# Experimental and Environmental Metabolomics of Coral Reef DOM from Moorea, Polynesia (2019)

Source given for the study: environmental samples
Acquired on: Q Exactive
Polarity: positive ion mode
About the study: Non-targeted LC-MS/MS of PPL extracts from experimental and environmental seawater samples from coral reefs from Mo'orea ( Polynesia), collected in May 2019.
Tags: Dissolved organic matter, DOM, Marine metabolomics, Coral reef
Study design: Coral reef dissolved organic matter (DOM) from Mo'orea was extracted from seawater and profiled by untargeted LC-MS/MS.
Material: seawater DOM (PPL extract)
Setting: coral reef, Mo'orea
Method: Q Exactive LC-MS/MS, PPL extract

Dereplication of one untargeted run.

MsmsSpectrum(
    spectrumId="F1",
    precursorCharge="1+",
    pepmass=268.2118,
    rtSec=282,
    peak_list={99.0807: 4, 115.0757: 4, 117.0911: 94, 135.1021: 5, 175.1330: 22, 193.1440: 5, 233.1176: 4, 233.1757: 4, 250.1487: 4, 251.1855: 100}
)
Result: Likely formula C12H26O5 ([M+NH4]+, ion C12H30NO5+). Likely class: Organooxygen compounds. (p = 0.96).
Fragment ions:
  251.1855 C12H27O5+ loss of NH3
  193.1440 C9H21O4+ loss of C3H9NO
  175.1330 C9H19O3+ loss of C3H11NO2
  135.1021 C6H15O3+
  117.0911 C6H13O2+
  99.0807 C6H11O+
Structure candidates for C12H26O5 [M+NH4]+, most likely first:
  3-[3-[3-(3-hydroxypropoxy)propoxy]propoxy]propan-1-ol, OCCCOCCCOCCCOCCCO: 0.22
  CC(O)COCC(C)OC(C)COCC(C)O: 0.10
  CC(O)COC(C)COCC(C)OCC(C)O: 0.03
  something else: 0.65

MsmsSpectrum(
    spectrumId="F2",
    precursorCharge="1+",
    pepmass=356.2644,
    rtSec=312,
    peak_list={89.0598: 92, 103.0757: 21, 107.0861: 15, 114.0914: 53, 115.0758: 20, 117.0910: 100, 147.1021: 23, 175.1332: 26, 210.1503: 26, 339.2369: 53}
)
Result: Ion formula C16H38NO7+; adduct and structure open. Likely class: Organooxygen compounds. (p = 1.00).
Fragment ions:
  339.2369 C16H35O7+ loss of NH3
  175.1332 C9H19O3+
  147.1021 C7H15O3+
  117.0910 C6H13O2+
  115.0758 C6H11O2+
  107.0861 C8H11+
  103.0757 C5H11O2+
  89.0598 C4H9O2+

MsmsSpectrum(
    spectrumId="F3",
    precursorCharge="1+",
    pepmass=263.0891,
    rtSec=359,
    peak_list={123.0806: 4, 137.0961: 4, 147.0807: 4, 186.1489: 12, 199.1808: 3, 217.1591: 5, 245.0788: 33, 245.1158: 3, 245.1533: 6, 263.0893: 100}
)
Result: Likely formula C12H16O5 ([M+Na]+, ion C12H16NaO5+). (p = 0.92).
Fragment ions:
  263.0893 C12H16NaO5+ precursor
  245.0788 C12H14NaO4+ loss of H2O
  147.0807 C10H11O+
  137.0961 C9H13O+
  123.0806 C8H11O+

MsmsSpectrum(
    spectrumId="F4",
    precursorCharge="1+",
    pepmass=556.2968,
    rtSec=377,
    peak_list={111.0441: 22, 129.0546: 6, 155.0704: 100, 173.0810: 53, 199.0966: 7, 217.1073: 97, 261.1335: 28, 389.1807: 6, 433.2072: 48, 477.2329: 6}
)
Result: Likely formula C24H42O13 ([M+NH4]+, ion C24H46NO13+). Likely class: Carboxylic acids and derivatives. (p = 0.97).
Fragment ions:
  477.2329 C22H37O11+ loss of C2H9NO2
  261.1335 C12H21O6+
  217.1073 C10H17O5+
  199.0966 C10H15O4+
  173.0810 C8H13O4+
  155.0704 C8H11O3+
  129.0546 C6H9O3+
  111.0441 C6H7O2+
Structure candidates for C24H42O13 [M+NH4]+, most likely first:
  O=C(CCCCC(=O)OCCOCCOC(=O)CCCCC(=O)OCCOCCO)OCCOCCO (in silico): 0.18
  something else: 0.82

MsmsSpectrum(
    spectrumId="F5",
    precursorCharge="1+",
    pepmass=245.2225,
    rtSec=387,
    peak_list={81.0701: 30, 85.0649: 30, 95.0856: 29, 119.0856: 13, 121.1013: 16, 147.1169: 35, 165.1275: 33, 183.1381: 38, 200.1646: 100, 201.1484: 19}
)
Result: Ion formula C13H29N2O2+; adduct and structure open. This ion alone may not settle the call. (p = 0.94).
Fragment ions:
  200.1646 C11H22NO2+ loss of C2H7N
  119.0856 C9H11+
  95.0856 C7H11+
  85.0649 C5H9O+
  81.0701 C6H9+

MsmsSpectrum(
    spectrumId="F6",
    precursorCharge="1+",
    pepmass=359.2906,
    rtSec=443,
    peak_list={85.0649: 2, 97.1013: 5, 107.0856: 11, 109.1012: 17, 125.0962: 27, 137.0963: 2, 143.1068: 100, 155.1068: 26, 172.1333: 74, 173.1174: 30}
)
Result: Best formula C19H38N2O4 as [M+H]+; not identified further.
Fragment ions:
  173.1174 C9H17O3+
  172.1333 C9H18NO2+
  155.1068 C9H15O2+
  143.1068 C8H15O2+
  125.0962 C8H13O+
  109.1012 C8H13+
  107.0856 C8H11+
  97.1013 C7H13+

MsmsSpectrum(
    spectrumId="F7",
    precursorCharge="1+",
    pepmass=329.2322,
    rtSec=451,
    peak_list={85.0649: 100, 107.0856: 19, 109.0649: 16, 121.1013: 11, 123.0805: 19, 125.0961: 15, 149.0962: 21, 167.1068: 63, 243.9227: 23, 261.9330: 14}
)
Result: Ion formula C18H33O5+; adduct and structure open. (p = 0.99).
Fragment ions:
  167.1068 C10H15O2+
  149.0962 C10H13O+
  125.0961 C8H13O+
  123.0805 C8H11O+
  109.0649 C7H9O+
  107.0856 C8H11+
  85.0649 C5H9O+

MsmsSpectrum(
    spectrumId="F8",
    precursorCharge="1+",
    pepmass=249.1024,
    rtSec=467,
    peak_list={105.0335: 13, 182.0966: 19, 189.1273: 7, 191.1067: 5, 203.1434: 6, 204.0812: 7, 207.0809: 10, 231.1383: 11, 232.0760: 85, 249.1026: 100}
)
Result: Likely formula C16H12N2O ([M+H]+, ion C16H13N2O+). (p = 0.94).
Fragment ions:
  249.1026 C16H13N2O+ precursor
  232.0760 C16H10NO+ loss of NH3
  207.0809 C15H11O+ loss of CH2N2
  204.0812 C15H10N+ loss of CH3NO
  182.0966 C13H12N+ loss of C3HNO
  105.0335 C7H5O+
Structure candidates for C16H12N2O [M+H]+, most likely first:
  2-cyano-3,3-diphenylprop-2-enamide, N#CC(C(N)=O)=C(c1ccccc1)c1ccccc1: 0.35
  something else: 0.65

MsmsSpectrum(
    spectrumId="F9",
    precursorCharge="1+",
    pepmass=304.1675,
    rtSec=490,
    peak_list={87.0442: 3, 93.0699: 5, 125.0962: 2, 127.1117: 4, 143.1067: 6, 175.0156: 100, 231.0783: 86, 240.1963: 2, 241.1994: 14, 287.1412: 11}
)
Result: Likely formula C14H23O4P ([M+NH4]+, ion C14H27NO4P+). (p = 0.95).
Fragment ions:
  287.1412 C14H24O4P+ loss of NH3
  231.0783 C10H16O4P+ loss of C4H11N
  175.0156 C6H8O4P+
  127.1117 C8H15O+
  93.0699 C7H9+
Structure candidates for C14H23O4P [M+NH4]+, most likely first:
  dibutyl phenyl phosphate, CCCCOP(=O)(OCCCC)Oc1ccccc1: 0.10
  (2,4-ditert-butylphenyl) dihydrogen phosphate, CC(C)(C)c1ccc(OP(=O)(O)O)c(C(C)(C)C)c1: 0.09
  (3,5-ditert-butylphenyl) dihydrogen phosphate, CC(C)(C)c1cc(OP(=O)(O)O)cc(C(C)(C)C)c1: 0.05
  something else: 0.76

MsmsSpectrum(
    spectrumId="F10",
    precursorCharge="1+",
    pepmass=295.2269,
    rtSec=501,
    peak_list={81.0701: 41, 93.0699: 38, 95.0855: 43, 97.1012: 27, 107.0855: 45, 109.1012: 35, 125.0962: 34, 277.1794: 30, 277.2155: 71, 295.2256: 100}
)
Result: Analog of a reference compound (CC1=C(CCC(C)CC(=O)O)C2(C)CCCC(C)(C)C2C(=O)C1); mass difference -26.0157, -C2H2. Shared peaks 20, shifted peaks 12. Likely C18H30O3, observed as [M+H]+. The scaffold is a hypothesis.
Fragment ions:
  295.2256 C18H31O3+ precursor
  277.2155 C18H29O2+ loss of H2O
  125.0962 C8H13O+
  109.1012 C8H13+
  107.0855 C8H11+
  97.1012 C7H13+
  95.0855 C7H11+
  93.0699 C7H9+
  81.0701 C6H9+

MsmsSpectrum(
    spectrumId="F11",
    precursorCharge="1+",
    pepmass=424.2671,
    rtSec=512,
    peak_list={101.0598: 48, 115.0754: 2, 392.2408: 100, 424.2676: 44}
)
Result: Likely formula C21H39NO6 ([M+Na]+, ion C21H39NNaO6+). (p = 0.95).
Fragment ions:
  424.2676 C21H39NNaO6+ precursor
  392.2408 C20H35NNaO5+ loss of CH4O
  101.0598 C5H9O2+

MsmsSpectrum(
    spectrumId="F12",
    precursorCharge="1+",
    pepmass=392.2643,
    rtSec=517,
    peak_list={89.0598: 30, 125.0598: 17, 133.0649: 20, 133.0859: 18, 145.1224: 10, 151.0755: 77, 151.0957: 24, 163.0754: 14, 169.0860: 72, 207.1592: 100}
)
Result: Likely formula C19H34O7 ([M+NH4]+, ion C19H38NO7+). (p = 0.98).
Fragment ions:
  207.1592 C10H23O4+
  169.0860 C9H13O3+
  163.0754 C10H11O2+
  151.0957 C6H15O4+
  151.0755 C9H11O2+
  145.1224 C8H17O2+
  133.0859 C6H13O3+
  133.0649 C9H9O+
  125.0598 C7H9O2+
  89.0598 C4H9O2+

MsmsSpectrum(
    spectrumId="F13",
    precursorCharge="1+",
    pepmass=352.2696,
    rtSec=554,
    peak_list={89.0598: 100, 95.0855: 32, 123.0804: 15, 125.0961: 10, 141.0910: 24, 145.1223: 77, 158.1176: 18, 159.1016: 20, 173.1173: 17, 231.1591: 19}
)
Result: Likely formula C17H34O6 ([M+NH4]+, ion C17H38NO6+). (p = 0.99).
Fragment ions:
  173.1173 C9H17O3+
  159.1016 C8H15O3+
  158.1176 C8H16NO2+
  145.1223 C8H17O2+
  141.0910 C8H13O2+
  125.0961 C8H13O+
  123.0804 C8H11O+
  95.0855 C7H11+
  89.0598 C4H9O2+

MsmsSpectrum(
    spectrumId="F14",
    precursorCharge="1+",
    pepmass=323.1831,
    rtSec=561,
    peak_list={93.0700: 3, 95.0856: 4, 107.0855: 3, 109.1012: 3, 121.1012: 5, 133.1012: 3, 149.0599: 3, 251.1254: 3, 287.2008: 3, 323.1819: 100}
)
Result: Ion formula C16H28NaO5+; adduct and structure open. This ion alone may not settle the call. (p = 0.93).
Fragment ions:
  323.1819 C16H28NaO5+ precursor
  251.1254 C12H20NaO4+ loss of C4H8O
  149.0599 C9H9O2+
  133.1012 C10H13+
  109.1012 C8H13+
  107.0855 C8H11+
  95.0856 C7H11+
  93.0700 C7H9+

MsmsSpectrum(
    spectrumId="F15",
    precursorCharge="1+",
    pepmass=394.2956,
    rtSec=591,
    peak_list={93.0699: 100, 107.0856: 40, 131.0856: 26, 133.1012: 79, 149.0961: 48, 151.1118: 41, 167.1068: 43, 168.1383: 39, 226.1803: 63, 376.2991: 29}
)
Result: Ion formula C23H40NO4+; adduct and structure open. Likely class: Fatty Acyls. (p = 0.97).
Fragment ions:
  226.1803 C13H24NO2+
  168.1383 C10H18NO+
  167.1068 C10H15O2+
  151.1118 C10H15O+
  149.0961 C10H13O+
  133.1012 C10H13+
  131.0856 C10H11+
  107.0856 C8H11+
  93.0699 C7H9+

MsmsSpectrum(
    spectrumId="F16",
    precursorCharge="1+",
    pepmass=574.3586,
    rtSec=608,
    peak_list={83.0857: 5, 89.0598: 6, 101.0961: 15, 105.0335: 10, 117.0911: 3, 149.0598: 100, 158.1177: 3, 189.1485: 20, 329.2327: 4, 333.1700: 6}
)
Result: Likely formula C29H48O10 ([M+NH4]+, ion C29H52NO10+). Likely class: Benzene and substituted derivatives. (p = 0.98).
Fragment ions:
  329.2327 C18H33O5+
  189.1485 C10H21O3+
  149.0598 C9H9O2+
  105.0335 C7H5O+
  101.0961 C6H13O+
  89.0598 C4H9O2+
  83.0857 C6H11+

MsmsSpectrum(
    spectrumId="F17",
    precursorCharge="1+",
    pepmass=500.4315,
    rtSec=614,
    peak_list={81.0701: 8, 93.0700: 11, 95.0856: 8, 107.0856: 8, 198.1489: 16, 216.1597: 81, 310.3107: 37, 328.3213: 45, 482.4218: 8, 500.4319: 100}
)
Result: Ion formula probably C29H58NO5+. (p = 0.72).
Fragment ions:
  500.4319 C29H58NO5+ precursor
  482.4218 C29H56NO4+ loss of H2O
  328.3213 C20H42NO2+
  310.3107 C20H40NO+
  216.1597 C11H22NO3+
  198.1489 C11H20NO2+
  107.0856 C8H11+
  95.0856 C7H11+
  93.0700 C7H9+
  81.0701 C6H9+

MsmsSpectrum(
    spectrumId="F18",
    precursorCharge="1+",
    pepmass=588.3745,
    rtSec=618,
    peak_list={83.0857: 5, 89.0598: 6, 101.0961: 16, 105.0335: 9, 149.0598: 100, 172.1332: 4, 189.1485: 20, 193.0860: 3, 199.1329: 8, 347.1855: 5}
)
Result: Likely formula C30H50O10 ([M+NH4]+, ion C30H54NO10+). Likely class: Benzene and substituted derivatives. (p = 0.96).
Fragment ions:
  199.1329 C11H19O3+
  189.1485 C10H21O3+
  149.0598 C9H9O2+
  105.0335 C7H5O+
  101.0961 C6H13O+
  89.0598 C4H9O2+
  83.0857 C6H11+

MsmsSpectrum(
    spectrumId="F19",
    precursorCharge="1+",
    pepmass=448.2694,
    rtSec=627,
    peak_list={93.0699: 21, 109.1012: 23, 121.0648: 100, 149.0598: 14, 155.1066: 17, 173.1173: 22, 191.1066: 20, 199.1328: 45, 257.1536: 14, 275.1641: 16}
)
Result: Likely formula C25H34O6 ([M+NH4]+, ion C25H38NO6+). (p = 0.95).
Fragment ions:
  275.1641 C17H23O3+
  257.1536 C17H21O2+
  199.1328 C11H19O3+
  191.1066 C12H15O2+
  173.1173 C9H17O3+
  155.1066 C9H15O2+
  149.0598 C9H9O2+
  121.0648 C8H9O+
  109.1012 C8H13+
  93.0699 C7H9+

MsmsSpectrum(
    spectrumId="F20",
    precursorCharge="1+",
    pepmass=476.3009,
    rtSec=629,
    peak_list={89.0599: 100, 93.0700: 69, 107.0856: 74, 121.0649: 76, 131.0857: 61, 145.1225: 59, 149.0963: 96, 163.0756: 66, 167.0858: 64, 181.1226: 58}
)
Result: Ion formula probably C27H42NO6+. (p = 0.85).
Fragment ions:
  181.1226 C11H17O2+
  167.0858 C13H11+
  163.0756 C10H11O2+
  149.0963 C10H13O+
  145.1225 C8H17O2+
  131.0857 C10H11+
  121.0649 C8H9O+
  107.0856 C8H11+
  93.0700 C7H9+

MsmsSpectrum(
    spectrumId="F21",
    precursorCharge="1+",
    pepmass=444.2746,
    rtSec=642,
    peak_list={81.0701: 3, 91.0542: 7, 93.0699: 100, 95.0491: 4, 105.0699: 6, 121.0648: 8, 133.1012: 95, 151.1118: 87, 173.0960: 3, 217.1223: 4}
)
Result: Ion formula C26H38NO5+; adduct and structure open. (p = 0.99).
Fragment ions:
  151.1118 C10H15O+
  133.1012 C10H13+
  121.0648 C8H9O+
  105.0699 C8H9+
  93.0699 C7H9+
  91.0542 C7H7+

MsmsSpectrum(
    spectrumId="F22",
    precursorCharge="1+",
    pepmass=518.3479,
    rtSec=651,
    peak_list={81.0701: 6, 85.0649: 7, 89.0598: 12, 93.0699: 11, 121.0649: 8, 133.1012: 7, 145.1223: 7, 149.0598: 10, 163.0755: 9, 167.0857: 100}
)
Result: Ion formula probably C30H48NO6+. (p = 0.55).
Fragment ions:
  167.0857 C13H11+
  163.0755 C10H11O2+
  149.0598 C9H9O2+
  145.1223 C8H17O2+
  133.1012 C10H13+
  121.0649 C8H9O+
  93.0699 C7H9+
  85.0649 C5H9O+
  81.0701 C6H9+

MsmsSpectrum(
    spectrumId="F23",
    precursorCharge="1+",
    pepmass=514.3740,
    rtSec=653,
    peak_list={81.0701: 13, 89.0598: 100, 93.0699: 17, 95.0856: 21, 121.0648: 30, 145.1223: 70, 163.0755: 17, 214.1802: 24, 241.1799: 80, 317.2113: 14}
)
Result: Ion formula C28H52NO7+; adduct and structure open. (p = 0.92).
Fragment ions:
  241.1799 C14H25O3+
  214.1802 C12H24NO2+
  163.0755 C10H11O2+
  145.1223 C8H17O2+
  121.0648 C8H9O+
  95.0856 C7H11+
  93.0699 C7H9+
  81.0701 C6H9+

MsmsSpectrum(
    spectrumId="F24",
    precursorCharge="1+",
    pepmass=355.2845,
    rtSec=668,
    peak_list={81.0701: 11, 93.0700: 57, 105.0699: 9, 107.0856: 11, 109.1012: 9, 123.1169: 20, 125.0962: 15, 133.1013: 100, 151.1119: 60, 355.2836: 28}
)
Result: Likely formula C21H38O4 ([M+H]+, ion C21H39O4+). (p = 0.78).
Fragment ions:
  355.2836 C21H39O4+ precursor
  151.1119 C10H15O+
  133.1013 C10H13+
  125.0962 C8H13O+
  123.1169 C9H15+
  109.1012 C8H13+
  107.0856 C8H11+
  105.0699 C8H9+
  93.0700 C7H9+
  81.0701 C6H9+

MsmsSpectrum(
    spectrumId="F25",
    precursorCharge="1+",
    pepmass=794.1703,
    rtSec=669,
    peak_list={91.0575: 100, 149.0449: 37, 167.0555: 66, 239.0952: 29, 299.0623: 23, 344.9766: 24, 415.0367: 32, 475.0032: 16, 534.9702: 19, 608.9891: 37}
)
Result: Unknown.

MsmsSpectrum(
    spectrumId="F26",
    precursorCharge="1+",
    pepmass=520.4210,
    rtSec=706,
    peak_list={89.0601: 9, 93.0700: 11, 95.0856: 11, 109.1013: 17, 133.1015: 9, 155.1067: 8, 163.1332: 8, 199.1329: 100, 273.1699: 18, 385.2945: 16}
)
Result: Likely formula C28H54O7 ([M+NH4]+, ion C28H58NO7+). (p = 0.98).
Fragment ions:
  273.1699 C14H25O5+
  199.1329 C11H19O3+
  163.1332 C8H19O3+
  155.1067 C9H15O2+
  133.1015 C10H13+
  109.1013 C8H13+
  95.0856 C7H11+
  93.0700 C7H9+
